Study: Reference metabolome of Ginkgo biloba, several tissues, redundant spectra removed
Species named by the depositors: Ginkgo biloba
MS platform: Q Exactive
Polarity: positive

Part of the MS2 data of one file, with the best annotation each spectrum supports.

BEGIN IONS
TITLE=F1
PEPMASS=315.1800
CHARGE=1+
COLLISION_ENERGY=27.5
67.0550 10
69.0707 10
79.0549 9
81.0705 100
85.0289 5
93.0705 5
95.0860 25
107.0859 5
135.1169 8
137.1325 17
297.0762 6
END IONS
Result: Ion formula C16H27O6+; adduct and structure open.
Peak formulas, by exact mass: 137.1325 C10H17+; 135.1169 C10H15+; 107.0859 C8H11+; 95.0860 C7H11+; 93.0705 C7H9+; 85.0289 C4H5O2+; 81.0705 C6H9+; 79.0549 C6H7+; 69.0707 C5H9+; 67.0550 C5H7+

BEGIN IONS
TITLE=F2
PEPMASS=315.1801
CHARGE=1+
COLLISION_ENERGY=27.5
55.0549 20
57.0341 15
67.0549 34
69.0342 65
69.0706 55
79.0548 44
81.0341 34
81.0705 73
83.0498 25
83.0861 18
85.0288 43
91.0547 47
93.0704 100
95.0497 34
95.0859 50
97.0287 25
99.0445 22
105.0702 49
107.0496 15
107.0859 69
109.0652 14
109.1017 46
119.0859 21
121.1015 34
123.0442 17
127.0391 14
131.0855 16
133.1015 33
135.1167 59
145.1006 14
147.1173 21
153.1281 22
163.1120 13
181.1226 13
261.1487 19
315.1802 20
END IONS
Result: Ion formula C16H27O6+; adduct and structure open.
Peak formulas, by exact mass: 315.1802 C16H27O6+ precursor; 261.1487 C16H21O3+ (loss of 3 H2O); 181.1226 C11H17O2+; 163.1120 C11H15O+; 153.1281 C10H17O+; 147.1173 C11H15+; 145.1006 C11H13+; 135.1167 C10H15+; 133.1015 C10H13+; 131.0855 C10H11+; 127.0391 C6H7O3+; 123.0442 C7H7O2+; 121.1015 C9H13+; 119.0859 C9H11+; 109.1017 C8H13+; 109.0652 C7H9O+; 107.0859 C8H11+; 107.0496 C7H7O+; 105.0702 C8H9+; 99.0445 C5H7O2+; 97.0287 C5H5O2+; 95.0859 C7H11+; 95.0497 C6H7O+; 93.0704 C7H9+; 91.0547 C7H7+; 85.0288 C4H5O2+; 83.0861 C6H11+; 83.0498 C5H7O+; 81.0705 C6H9+; 81.0341 C5H5O+; 79.0548 C6H7+; 69.0706 C5H9+; 69.0342 C4H5O+; 67.0549 C5H7+; 57.0341 C3H5O+; 55.0549 C4H7+

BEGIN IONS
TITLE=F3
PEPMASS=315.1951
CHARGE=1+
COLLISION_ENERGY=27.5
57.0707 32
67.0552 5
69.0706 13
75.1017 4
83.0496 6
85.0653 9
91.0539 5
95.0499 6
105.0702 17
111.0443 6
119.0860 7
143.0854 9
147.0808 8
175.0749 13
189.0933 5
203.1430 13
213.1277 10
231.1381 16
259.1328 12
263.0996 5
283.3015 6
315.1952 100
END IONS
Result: Ion formula C20H27O3+; adduct and structure open.
Peak formulas, by exact mass: 315.1952 C20H27O3+ precursor; 259.1328 C16H19O3+ (loss of C4H8); 231.1381 C15H19O2+ (loss of C5H8O); 213.1277 C15H17O+; 203.1430 C14H19O+; 175.0749 C11H11O2+; 147.0808 C10H11O+; 143.0854 C11H11+; 119.0860 C9H11+; 111.0443 C6H7O2+; 105.0702 C8H9+; 95.0499 C6H7O+; 91.0539 C7H7+; 85.0653 C5H9O+; 83.0496 C5H7O+; 69.0706 C5H9+; 67.0552 C5H7+; 57.0707 C4H9+

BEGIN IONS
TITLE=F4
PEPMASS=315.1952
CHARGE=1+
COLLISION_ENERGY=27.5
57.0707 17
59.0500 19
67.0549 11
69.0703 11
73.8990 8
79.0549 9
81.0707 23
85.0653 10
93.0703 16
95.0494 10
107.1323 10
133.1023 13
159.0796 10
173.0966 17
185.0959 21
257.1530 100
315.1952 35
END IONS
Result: Ion formula C20H27O3+; adduct and structure open.
Peak formulas, by exact mass: 315.1952 C20H27O3+ precursor; 257.1530 C17H21O2+ (loss of C3H6O); 185.0959 C13H13O+; 173.0966 C12H13O+; 159.0796 C11H11O+; 95.0494 C6H7O+; 93.0703 C7H9+; 85.0653 C5H9O+; 81.0707 C6H9+; 79.0549 C6H7+; 69.0703 C5H9+; 67.0549 C5H7+; 59.0500 C3H7O+; 57.0707 C4H9+

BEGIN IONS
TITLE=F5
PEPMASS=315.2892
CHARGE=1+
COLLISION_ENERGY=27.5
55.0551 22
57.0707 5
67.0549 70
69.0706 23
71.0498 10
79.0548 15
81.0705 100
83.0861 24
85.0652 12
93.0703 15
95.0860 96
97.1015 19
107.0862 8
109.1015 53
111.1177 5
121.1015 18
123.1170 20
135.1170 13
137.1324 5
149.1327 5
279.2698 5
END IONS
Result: Ion C19H39O3+, likely [M+H]+ of C19H38O3; structure open.
Peak formulas, by exact mass: 149.1327 C11H17+; 137.1324 C10H17+; 135.1170 C10H15+; 123.1170 C9H15+; 121.1015 C9H13+; 111.1177 C8H15+; 109.1015 C8H13+; 107.0862 C8H11+; 97.1015 C7H13+; 95.0860 C7H11+; 93.0703 C7H9+; 85.0652 C5H9O+; 83.0861 C6H11+; 81.0705 C6H9+; 79.0548 C6H7+; 71.0498 C4H7O+; 69.0706 C5H9+; 67.0549 C5H7+; 57.0707 C4H9+; 55.0551 C4H7+

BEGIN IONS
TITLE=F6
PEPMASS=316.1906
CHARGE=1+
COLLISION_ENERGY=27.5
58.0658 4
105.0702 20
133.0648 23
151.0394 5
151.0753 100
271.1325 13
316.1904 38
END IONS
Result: Ion formula C19H26NO3+; adduct and structure open. Likely class: Phenols.
Peak formulas, by exact mass: 316.1904 C19H26NO3+ precursor; 271.1325 C17H19O3+ (loss of C2H7N); 151.0753 C9H11O2+; 151.0394 C8H7O3+; 133.0648 C9H9O+; 105.0702 C8H9+; 58.0658 C3H8N+

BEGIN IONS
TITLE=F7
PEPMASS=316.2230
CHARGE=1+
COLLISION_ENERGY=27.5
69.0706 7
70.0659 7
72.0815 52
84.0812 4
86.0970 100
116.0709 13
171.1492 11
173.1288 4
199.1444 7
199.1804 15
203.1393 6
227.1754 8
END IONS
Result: Ion C15H30N3O4+, likely [M+H]+ of C15H29N3O4; structure open.
Peak formulas, by exact mass: 227.1754 C12H23N2O2+ (loss of C3H7NO2); 203.1393 C9H19N2O3+; 199.1804 C11H23N2O+; 199.1444 C10H19N2O2+; 173.1288 C8H17N2O2+; 171.1492 C9H19N2O+; 116.0709 C5H10NO2+; 86.0970 C5H12N+; 84.0812 C5H10N+; 72.0815 C4H10N+; 70.0659 C4H8N+; 69.0706 C5H9+

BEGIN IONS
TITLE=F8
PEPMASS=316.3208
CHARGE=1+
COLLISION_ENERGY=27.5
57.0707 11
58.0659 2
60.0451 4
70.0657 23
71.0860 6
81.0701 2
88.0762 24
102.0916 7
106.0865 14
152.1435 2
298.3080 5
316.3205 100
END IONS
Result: Ion formula C19H42NO2+; adduct and structure open.
Peak formulas, by exact mass: 316.3205 C19H42NO2+ precursor; 152.1435 C10H18N+; 81.0701 C6H9+; 71.0860 C5H11+; 57.0707 C4H9+

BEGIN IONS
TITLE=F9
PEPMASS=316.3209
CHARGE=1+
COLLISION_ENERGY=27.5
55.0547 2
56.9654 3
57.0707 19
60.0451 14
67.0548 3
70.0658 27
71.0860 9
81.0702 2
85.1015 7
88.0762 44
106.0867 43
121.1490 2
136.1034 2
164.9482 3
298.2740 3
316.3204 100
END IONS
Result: Ion formula C19H42NO2+; adduct and structure open.
Peak formulas, by exact mass: 316.3204 C19H42NO2+ precursor; 85.1015 C6H13+; 81.0702 C6H9+; 71.0860 C5H11+; 67.0548 C5H7+; 57.0707 C4H9+; 55.0547 C4H7+

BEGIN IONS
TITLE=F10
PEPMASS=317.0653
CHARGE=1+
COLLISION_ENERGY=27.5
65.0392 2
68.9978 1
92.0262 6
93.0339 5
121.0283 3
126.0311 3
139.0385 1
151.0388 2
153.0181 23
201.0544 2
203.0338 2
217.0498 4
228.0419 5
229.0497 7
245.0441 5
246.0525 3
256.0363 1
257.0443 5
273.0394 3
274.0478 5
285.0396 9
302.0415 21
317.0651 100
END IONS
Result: Ion formula C16H13O7+; adduct and structure open. Likely class: Flavonoids.
Peak formulas, by exact mass: 317.0651 C16H13O7+ precursor; 302.0415 C15H10O7+•; 285.0396 C15H9O6+ (loss of CH4O); 274.0478 C14H10O6+•; 273.0394 C14H9O6+ (loss of C2H4O); 257.0443 C14H9O5+ (loss of C2H4O2); 246.0525 C13H10O5+•; 245.0441 C13H9O5+ (loss of C3H4O2); 229.0497 C13H9O4+ (loss of C3H4O3); 228.0419 C13H8O4+•; 217.0498 C12H9O4+; 203.0338 C11H7O4+; 201.0544 C12H9O3+; 153.0181 C7H5O4+; 151.0388 C8H7O3+; 139.0385 C7H7O3+; 126.0311 C6H6O3+•; 121.0283 C7H5O2+; 93.0339 C6H5O+; 92.0262 C6H4O+•; 68.9978 C3HO2+; 65.0392 C5H5+

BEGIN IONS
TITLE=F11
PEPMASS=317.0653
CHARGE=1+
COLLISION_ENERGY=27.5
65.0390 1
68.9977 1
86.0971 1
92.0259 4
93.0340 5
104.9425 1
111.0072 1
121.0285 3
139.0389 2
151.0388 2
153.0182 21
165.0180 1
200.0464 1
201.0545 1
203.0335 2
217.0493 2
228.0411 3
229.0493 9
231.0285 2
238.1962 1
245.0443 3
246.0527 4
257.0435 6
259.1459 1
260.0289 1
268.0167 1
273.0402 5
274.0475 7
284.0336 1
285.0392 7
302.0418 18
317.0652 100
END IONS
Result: Ion formula C16H13O7+; adduct and structure open. Likely class: Flavonoids.
Peak formulas, by exact mass: 317.0652 C16H13O7+ precursor; 302.0418 C15H10O7+•; 285.0392 C15H9O6+ (loss of CH4O); 274.0475 C14H10O6+•; 273.0402 C14H9O6+ (loss of C2H4O); 246.0527 C13H10O5+•; 245.0443 C13H9O5+ (loss of C3H4O2); 231.0285 C12H7O5+ (loss of C4H6O2); 229.0493 C13H9O4+ (loss of C3H4O3); 228.0411 C13H8O4+•; 217.0493 C12H9O4+; 203.0335 C11H7O4+; 201.0545 C12H9O3+; 165.0180 C8H5O4+; 153.0182 C7H5O4+; 151.0388 C8H7O3+; 139.0389 C7H7O3+; 121.0285 C7H5O2+; 111.0072 C5H3O3+; 93.0340 C6H5O+; 92.0259 C6H4O+•; 68.9977 C3HO2+; 65.0390 C5H5+

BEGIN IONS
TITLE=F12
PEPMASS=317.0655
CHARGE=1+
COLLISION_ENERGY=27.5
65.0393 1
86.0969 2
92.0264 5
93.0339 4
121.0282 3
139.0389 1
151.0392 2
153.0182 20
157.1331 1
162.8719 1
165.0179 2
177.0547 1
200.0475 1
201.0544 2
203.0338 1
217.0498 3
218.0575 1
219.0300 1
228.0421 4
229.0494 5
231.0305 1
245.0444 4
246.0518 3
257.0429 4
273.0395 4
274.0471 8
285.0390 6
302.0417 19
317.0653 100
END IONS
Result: Isorhamnetin, C16H12O7, [M+H]+, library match (level 2). SMILES COc1cc(-c2oc3cc(O)cc(O)c3c(=O)c2O)ccc1O Could also be Tamarixetin (COc1ccc(-c2oc3cc(O)cc(O)c3c(=O)c2O)cc1O). (Flavonoids).
Peak formulas, by exact mass: 317.0653 C16H13O7+ precursor; 302.0417 C15H10O7+•; 285.0390 C15H9O6+ (loss of CH4O); 274.0471 C14H10O6+•; 273.0395 C14H9O6+ (loss of C2H4O); 246.0518 C13H10O5+•; 245.0444 C13H9O5+ (loss of C3H4O2); 229.0494 C13H9O4+ (loss of C3H4O3); 228.0421 C13H8O4+•; 219.0300 C11H7O5+ (loss of C5H6O2); 217.0498 C12H9O4+; 203.0338 C11H7O4+; 201.0544 C12H9O3+; 165.0179 C8H5O4+; 153.0182 C7H5O4+; 151.0392 C8H7O3+; 139.0389 C7H7O3+; 121.0282 C7H5O2+; 93.0339 C6H5O+; 92.0264 C6H4O+•; 65.0393 C5H5+

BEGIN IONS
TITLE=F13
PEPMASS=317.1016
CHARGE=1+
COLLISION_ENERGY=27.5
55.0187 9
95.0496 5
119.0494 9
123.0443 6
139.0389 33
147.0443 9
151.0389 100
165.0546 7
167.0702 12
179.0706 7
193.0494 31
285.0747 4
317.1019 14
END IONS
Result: Ion C17H17O6+, likely [M+H]+ of C17H16O6; structure open.
Peak formulas, by exact mass: 317.1019 C17H17O6+ precursor; 193.0494 C10H9O4+; 179.0706 C10H11O3+; 167.0702 C9H11O3+; 165.0546 C9H9O3+; 151.0389 C8H7O3+; 147.0443 C9H7O2+; 139.0389 C7H7O3+; 123.0443 C7H7O2+; 119.0494 C8H7O+; 95.0496 C6H7O+; 55.0187 C3H3O+

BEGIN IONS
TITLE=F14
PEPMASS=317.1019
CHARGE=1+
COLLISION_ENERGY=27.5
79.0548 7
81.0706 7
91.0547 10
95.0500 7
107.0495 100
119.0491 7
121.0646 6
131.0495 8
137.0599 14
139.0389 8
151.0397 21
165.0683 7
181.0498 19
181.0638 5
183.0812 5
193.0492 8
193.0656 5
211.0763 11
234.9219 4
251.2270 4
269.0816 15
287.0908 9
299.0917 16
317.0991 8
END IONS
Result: Ion formula C17H17O6+; adduct and structure open.
Peak formulas, by exact mass: 317.0991 C17H17O6+ precursor; 299.0917 C17H15O5+ (loss of H2O); 287.0908 C16H15O5+ (loss of CH2O); 269.0816 C16H13O4+ (loss of CH4O2); 211.0763 C14H11O2+; 193.0656 C14H9O+; 193.0492 C10H9O4+; 183.0812 C13H11O+; 181.0498 C9H9O4+; 151.0397 C8H7O3+; 139.0389 C7H7O3+; 137.0599 C8H9O2+; 131.0495 C9H7O+; 121.0646 C8H9O+; 119.0491 C8H7O+; 107.0495 C7H7O+; 95.0500 C6H7O+; 91.0547 C7H7+; 81.0706 C6H9+; 79.0548 C6H7+

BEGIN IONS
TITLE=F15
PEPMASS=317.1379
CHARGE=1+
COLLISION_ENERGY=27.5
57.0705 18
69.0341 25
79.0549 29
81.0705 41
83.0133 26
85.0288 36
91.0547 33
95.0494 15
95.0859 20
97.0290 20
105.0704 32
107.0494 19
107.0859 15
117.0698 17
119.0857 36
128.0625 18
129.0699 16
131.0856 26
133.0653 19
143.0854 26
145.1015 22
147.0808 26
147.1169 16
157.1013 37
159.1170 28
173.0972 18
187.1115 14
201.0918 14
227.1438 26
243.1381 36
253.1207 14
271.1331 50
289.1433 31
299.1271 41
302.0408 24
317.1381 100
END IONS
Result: Ion formula C18H21O5+; adduct and structure open.
Peak formulas, by exact mass: 317.1381 C18H21O5+ precursor; 299.1271 C18H19O4+ (loss of H2O); 289.1433 C17H21O4+ (loss of CO); 271.1331 C17H19O3+ (loss of CH2O2); 243.1381 C16H19O2+ (loss of C2H2O3); 227.1438 C16H19O+ (loss of C2H2O4); 201.0918 C13H13O2+; 187.1115 C13H15O+; 173.0972 C12H13O+; 159.1170 C12H15+; 157.1013 C12H13+; 147.1169 C11H15+; 147.0808 C10H11O+; 145.1015 C11H13+; 143.0854 C11H11+; 133.0653 C9H9O+; 131.0856 C10H11+; 129.0699 C10H9+; 128.0625 C10H8+•; 119.0857 C9H11+; 117.0698 C9H9+; 107.0859 C8H11+; 107.0494 C7H7O+; 105.0704 C8H9+; 97.0290 C5H5O2+; 95.0859 C7H11+; 95.0494 C6H7O+; 91.0547 C7H7+; 85.0288 C4H5O2+; 83.0133 C4H3O2+; 81.0705 C6H9+; 79.0549 C6H7+; 69.0341 C4H5O+; 57.0705 C4H9+

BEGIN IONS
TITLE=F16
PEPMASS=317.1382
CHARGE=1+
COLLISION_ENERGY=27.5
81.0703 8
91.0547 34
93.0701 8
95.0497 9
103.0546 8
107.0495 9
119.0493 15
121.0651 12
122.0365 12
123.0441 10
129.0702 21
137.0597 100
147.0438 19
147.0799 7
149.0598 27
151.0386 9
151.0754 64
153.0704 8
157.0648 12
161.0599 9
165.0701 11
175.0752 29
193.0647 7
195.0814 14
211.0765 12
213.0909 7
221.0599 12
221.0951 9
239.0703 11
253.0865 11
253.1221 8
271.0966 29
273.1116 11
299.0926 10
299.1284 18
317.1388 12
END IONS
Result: Ion C18H21O5+, likely [M+H]+ of C18H20O5; structure open.
Peak formulas, by exact mass: 317.1388 C18H21O5+ precursor; 299.1284 C18H19O4+ (loss of H2O); 273.1116 C16H17O4+ (loss of C2H4O); 271.0966 C16H15O4+ (loss of C2H6O); 253.1221 C17H17O2+ (loss of CH2O2 + H2O); 253.0865 C16H13O3+ (loss of C2H8O2); 239.0703 C15H11O3+ (loss of C3H10O2); 221.0599 C15H9O2+ (loss of C3H12O3); 213.0909 C14H13O2+; 211.0765 C14H11O2+; 195.0814 C14H11O+; 175.0752 C11H11O2+; 165.0701 C13H9+; 161.0599 C10H9O2+; 157.0648 C11H9O+; 153.0704 C12H9+; 151.0754 C9H11O2+; 151.0386 C8H7O3+; 149.0598 C9H9O2+; 147.0799 C10H11O+; 147.0438 C9H7O2+; 137.0597 C8H9O2+; 129.0702 C10H9+; 123.0441 C7H7O2+; 122.0365 C7H6O2+•; 121.0651 C8H9O+; 119.0493 C8H7O+; 107.0495 C7H7O+; 103.0546 C8H7+; 95.0497 C6H7O+; 93.0701 C7H9+; 91.0547 C7H7+; 81.0703 C6H9+

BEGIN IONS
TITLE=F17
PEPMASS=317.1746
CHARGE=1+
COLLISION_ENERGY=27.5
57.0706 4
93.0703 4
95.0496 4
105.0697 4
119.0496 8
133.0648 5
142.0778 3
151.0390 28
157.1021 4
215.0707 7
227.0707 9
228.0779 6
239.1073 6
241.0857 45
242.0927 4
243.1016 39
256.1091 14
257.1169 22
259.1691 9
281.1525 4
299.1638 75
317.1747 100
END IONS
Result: Ion C19H25O4+, likely [M+H]+ of C19H24O4; structure open.
Peak formulas, by exact mass: 317.1747 C19H25O4+ precursor; 299.1638 C19H23O3+ (loss of H2O); 259.1691 C17H23O2+ (loss of C2H2O2); 257.1169 C16H17O3+ (loss of C3H8O); 256.1091 C16H16O3+•; 243.1016 C15H15O3+ (loss of C4H10O); 239.1073 C16H15O2+ (loss of C3H10O2); 215.0707 C13H11O3+; 157.1021 C12H13+; 151.0390 C8H7O3+; 133.0648 C9H9O+; 119.0496 C8H7O+; 105.0697 C8H9+; 95.0496 C6H7O+; 93.0703 C7H9+; 57.0706 C4H9+

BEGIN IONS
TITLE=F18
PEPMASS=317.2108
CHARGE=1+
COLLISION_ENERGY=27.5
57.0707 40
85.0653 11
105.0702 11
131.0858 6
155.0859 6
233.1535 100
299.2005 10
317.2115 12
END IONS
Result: Ion formula C20H29O3+; adduct and structure open.
Peak formulas, by exact mass: 317.2115 C20H29O3+ precursor; 299.2005 C20H27O2+ (loss of H2O); 233.1535 C15H21O2+ (loss of C5H8O); 155.0859 C12H11+; 131.0858 C10H11+; 105.0702 C8H9+; 85.0653 C5H9O+; 57.0707 C4H9+
